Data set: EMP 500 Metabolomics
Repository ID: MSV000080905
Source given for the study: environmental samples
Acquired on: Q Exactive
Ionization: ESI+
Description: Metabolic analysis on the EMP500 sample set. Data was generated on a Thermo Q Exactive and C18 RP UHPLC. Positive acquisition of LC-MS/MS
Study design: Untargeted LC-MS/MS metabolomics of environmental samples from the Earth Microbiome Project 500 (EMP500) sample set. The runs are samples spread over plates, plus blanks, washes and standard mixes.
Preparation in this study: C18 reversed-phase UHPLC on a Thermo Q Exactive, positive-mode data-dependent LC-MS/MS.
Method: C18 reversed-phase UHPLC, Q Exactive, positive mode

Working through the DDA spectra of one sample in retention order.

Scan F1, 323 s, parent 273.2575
81.070|30 = C6H9+ loss of C14H24
95.086|31 = C7H11+ loss of C13H22
107.086|18 = C8H11+ loss of C12H22
109.101|20 = C8H13+ loss of C12H20
121.101|19 = C9H13+ loss of C11H20
123.117|18 = C9H15+ loss of C11H18
135.117|17 = C10H15+ loss of C10H18
137.133|24 = C10H17+ loss of C10H16
149.133|100 = C11H17+ loss of C9H16
273.257|27 = C20H33+ precursor
Assignment: The ion is C20H33+. Estimated probability 1.00.

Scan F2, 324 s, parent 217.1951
81.070|14 = C6H9+ loss of C10H16
95.086|69 = C7H11+ loss of C9H14
105.070|14 = C8H9+ loss of C8H16
107.086|20 = C8H11+ loss of C8H14
109.101|25 = C8H13+ loss of C8H12
121.101|22 = C9H13+ loss of C7H12
123.117|14 = C9H15+ loss of C7H10
147.117|26 = C11H15+ loss of C5H10
161.133|45 = C12H17+ loss of C4H8
217.195|100 = C16H25+ precursor
Assignment: The ion is C16H25+. Estimated probability 1.00.

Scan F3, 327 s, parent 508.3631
69.034|19 = C4H5O+
81.070|21 = C6H9+
85.028|100 = C4H5O2+
95.086|29 = C7H11+
119.085|23 = C9H11+
121.101|21 = C9H13+
131.085|22
141.055|28 = C7H9O3+
145.102|18
315.268|32 = C22H35O+ loss of C7H15NO5
Assignment: The ion is C29H50NO6+. Estimated probability 0.94.

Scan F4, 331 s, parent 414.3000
95.086|8 = C7H11+
109.101|11 = C8H13+
232.133|27 = C14H18NO2+ loss of C12H22O
244.133|25 = C15H18NO2+ loss of C11H22O
288.195|13 = C18H26NO2+ loss of C8H14O
300.195|12 = C19H26NO2+ loss of C7H14O
326.211|11 = C21H28NO2+ loss of C5H12O
343.250|16 = C22H33NO2+•
382.275|40 = C25H36NO2+ loss of CH4O
414.301|100 = C26H40NO3+ precursor
Assignment: Ion formula probably C26H40NO3+. Estimated probability 0.87.

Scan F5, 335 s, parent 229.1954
105.070|20 = C8H9+ loss of C9H16
119.085|23 = C9H11+ loss of C8H14
131.086|19
145.101|30
148.087|27
159.117|100 = C12H15+ loss of C5H10
173.133|49 = C13H17+ loss of C4H8
187.149|18 = C14H19+ loss of C3H6
189.114|18
229.195|44 = C17H25+ precursor
Assignment: The ion is C17H25+. Estimated probability 1.00.

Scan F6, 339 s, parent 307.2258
71.049|5
93.070|5 = C7H9+
95.085|11 = C7H11+
107.085|6 = C8H11+
109.101|8 = C8H13+ loss of C11H18O3
137.096|9 = C9H13O+ loss of C10H18O2
151.112|100 = C10H15O+ loss of C9H16O2
163.112|9 = C11H15O+ loss of C8H16O2
275.199|6
307.226|94 = C19H31O3+ precursor
Assignment: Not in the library, but it fragments like 5'-Carboxy-alpha-chromanol (Cc1c(C)c2c(c(C)c1O)CCC(C)(CCCC(C)C(=O)O)O2) offset by -13.9793 = +H2 -O. 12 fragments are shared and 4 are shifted. Likely C19H30O3, observed as [M+H]+. Suggests a carbonyl reduced to CH2. The scaffold is a hypothesis.

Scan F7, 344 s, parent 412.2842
95.085|13 = C7H11+
109.101|100 = C8H13+
156.925|13
258.149|38 = C16H20NO2+ loss of C10H18O
284.163|18 = C18H22NO2+ loss of C8H16O
303.147|85
303.178|17
338.212|19 = C22H28NO2+ loss of C4H10O
356.186|14
394.275|36 = C26H36NO2+ loss of H2O
Assignment: The ion is C26H38NO3+. Estimated probability 0.98.
Candidates for C26H37NO3 [M+H]+, with the chance of each: 0.13 Dysolenticin J, CC1(C)C(O)CCC2(C)C3CCC4(C)C(C5=CC(=O)NC5=O)CCC4(C)C3=CCC12 | 0.87 something else

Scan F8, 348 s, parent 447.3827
55.055|5 = C4H7+
71.086|11 = C5H11+
83.049|43 = C5H7O+
121.065|29 = C8H9O+
127.075|12 = C7H11O2+
137.097|7 = C9H13O+
139.075|54 = C8H11O2+
163.075|12 = C10H11O2+
181.086|23 = C10H13O3+
447.384|100 = C29H51O3+ precursor
Assignment: The ion is C29H51O3+. Estimated probability 1.00.
